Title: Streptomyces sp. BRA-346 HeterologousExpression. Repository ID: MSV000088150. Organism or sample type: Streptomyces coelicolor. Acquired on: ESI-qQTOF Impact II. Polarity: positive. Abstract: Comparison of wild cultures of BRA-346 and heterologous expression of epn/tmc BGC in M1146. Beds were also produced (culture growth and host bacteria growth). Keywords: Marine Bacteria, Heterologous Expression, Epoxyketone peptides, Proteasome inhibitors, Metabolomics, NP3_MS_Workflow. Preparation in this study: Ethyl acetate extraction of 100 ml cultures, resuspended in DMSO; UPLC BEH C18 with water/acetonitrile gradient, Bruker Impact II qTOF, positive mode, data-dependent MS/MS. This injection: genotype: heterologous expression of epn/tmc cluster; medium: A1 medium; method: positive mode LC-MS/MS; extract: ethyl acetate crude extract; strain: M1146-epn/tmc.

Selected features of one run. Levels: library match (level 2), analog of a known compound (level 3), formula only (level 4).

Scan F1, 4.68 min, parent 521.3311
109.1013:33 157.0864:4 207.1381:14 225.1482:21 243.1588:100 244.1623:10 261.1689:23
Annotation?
Composition C26H49O10+; not identified further. Confidence 0.99.
Assigned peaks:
  109.1013 C8H13+
  157.0864 C8H13O3+
  207.1381 C13H19O2+
  225.1482 C13H21O3+
  243.1588 C13H23O4+
  261.1689 C13H25O5+

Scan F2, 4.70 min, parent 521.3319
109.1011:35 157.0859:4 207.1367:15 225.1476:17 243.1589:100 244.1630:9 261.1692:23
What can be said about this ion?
Composition C26H49O10+; not identified further. Confidence 0.99.
Assigned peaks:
  109.1011 C8H13+
  157.0859 C8H13O3+
  207.1367 C13H19O2+
  225.1476 C13H21O3+
  243.1589 C13H23O4+
  261.1692 C13H25O5+

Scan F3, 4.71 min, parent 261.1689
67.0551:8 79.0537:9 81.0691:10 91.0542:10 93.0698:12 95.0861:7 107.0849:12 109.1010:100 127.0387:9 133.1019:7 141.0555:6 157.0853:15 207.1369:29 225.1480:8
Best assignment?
C13H25O5+; most likely C13H24O5 as [M+H]+. No structure assigned. Confidence 0.95.
Assigned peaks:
  67.0551 C5H7+
  79.0537 C6H7+
  81.0691 C6H9+
  91.0542 C7H7+
  93.0698 C7H9+
  95.0861 C7H11+
  107.0849 C8H11+
  109.1010 C8H13+
  127.0387 C6H7O3+
  133.1019 C10H13+
  141.0555 C7H9O3+
  157.0853 C8H13O3+
  207.1369 C13H19O2+ loss of 3 H2O
  225.1480 C13H21O3+ loss of 2 H2O

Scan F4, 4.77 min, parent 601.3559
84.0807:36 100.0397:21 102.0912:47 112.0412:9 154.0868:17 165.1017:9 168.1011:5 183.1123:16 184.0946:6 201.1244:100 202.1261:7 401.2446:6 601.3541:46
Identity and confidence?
Putatively deferrioxamine E (C27H48N6O9, [M+H]+): O=C1CCC(=O)N(O)CCCCCNC(=O)CCC(=O)N(O)CCCCCNC(=O)CCC(=O)N(O)CCCCCN1. Compound class: Macrolactams.
Assigned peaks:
  84.0807 C5H10N+
  100.0397 C4H6NO2+
  102.0912 C5H12NO+
  154.0868 C8H12NO2+
  165.1017 C9H13N2O+
  168.1011 C9H14NO2+
  183.1123 C9H15N2O2+
  201.1244 C9H17N2O3+
  601.3541 C27H49N6O9+ (precursor)

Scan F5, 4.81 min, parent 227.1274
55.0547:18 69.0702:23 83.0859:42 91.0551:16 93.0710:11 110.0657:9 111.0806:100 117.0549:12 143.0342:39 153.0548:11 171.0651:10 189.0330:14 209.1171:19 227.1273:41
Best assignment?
Composition C12H19O4+; not identified further. Confidence 1.00.
Assigned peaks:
  55.0547 C4H7+
  69.0702 C5H9+
  83.0859 C6H11+
  91.0551 C7H7+
  93.0710 C7H9+
  111.0806 C7H11O+
  117.0549 C5H9O3+
  143.0342 C6H7O4+ loss of C6H12
  153.0548 C8H9O3+ loss of C4H10O
  171.0651 C8H11O4+ loss of C4H8
  209.1171 C12H17O3+ loss of H2O
  227.1273 C12H19O4+ (precursor)

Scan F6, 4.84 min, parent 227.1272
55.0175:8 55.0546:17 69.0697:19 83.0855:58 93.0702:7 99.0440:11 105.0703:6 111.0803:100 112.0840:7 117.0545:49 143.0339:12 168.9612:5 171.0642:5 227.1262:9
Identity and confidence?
Composition C12H19O4+; not identified further. Confidence 1.00.
Assigned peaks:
  55.0175 C3H3O+
  55.0546 C4H7+
  69.0697 C5H9+
  83.0855 C6H11+
  93.0702 C7H9+
  99.0440 C5H7O2+
  105.0703 C8H9+
  111.0803 C7H11O+
  117.0545 C5H9O3+
  143.0339 C6H7O4+ loss of C6H12
  171.0642 C8H11O4+ loss of C4H8
  227.1262 C12H19O4+ (precursor)

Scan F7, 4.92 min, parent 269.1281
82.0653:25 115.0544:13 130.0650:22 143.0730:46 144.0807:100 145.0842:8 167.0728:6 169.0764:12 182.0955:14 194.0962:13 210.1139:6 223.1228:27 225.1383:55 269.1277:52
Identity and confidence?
C16H17N2O2+; most likely C16H16N2O2 as [M+H]+. No structure assigned. Confidence 0.87.
Assigned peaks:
  82.0653 C5H8N+
  115.0544 C9H7+
  130.0650 C9H8N+
  144.0807 C10H10N+
  169.0764 C11H9N2+
  182.0955 C13H12N+ loss of C3H5NO2
  194.0962 C14H12N+ loss of C2H5NO2
  223.1228 C15H15N2+ loss of CH2O2
  225.1383 C15H17N2+ loss of CO2
  269.1277 C16H17N2O2+ (precursor)

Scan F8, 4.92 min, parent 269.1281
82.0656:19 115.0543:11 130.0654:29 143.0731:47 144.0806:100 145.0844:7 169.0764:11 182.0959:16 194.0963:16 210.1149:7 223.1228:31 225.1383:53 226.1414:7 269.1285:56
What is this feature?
C16H17N2O2+; most likely C16H16N2O2 as [M+H]+. No structure assigned. Confidence 0.87.
Assigned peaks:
  82.0656 C5H8N+
  115.0543 C9H7+
  130.0654 C9H8N+
  144.0806 C10H10N+
  169.0764 C11H9N2+
  182.0959 C13H12N+ loss of C3H5NO2
  194.0963 C14H12N+ loss of C2H5NO2
  223.1228 C15H15N2+ loss of CH2O2
  225.1383 C15H17N2+ loss of CO2
  269.1285 C16H17N2O2+ (precursor)
